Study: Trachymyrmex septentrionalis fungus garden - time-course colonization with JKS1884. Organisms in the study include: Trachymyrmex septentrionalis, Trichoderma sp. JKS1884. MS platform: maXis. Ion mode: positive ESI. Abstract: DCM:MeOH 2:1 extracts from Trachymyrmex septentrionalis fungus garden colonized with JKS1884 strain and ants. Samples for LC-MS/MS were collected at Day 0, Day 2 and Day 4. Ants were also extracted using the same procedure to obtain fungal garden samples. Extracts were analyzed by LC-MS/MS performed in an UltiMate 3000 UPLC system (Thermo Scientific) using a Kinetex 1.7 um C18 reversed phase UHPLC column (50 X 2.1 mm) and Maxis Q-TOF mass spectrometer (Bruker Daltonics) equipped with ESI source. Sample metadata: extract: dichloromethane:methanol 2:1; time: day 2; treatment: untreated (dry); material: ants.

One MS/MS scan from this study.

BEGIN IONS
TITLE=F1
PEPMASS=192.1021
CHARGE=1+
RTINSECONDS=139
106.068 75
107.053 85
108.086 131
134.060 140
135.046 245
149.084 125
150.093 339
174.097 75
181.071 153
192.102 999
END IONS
Composition C11H14NO2+; not identified further. Estimated probability 0.92.
Peaks: 192.102 = C11H14NO2+ (precursor); 150.093 = C9H12NO+ loss of C2H2O; 149.084 = C9H11NO+•; 135.046 = C8H7O2+ loss of C3H7N; 134.060 = C8H8NO+ loss of C3H6O
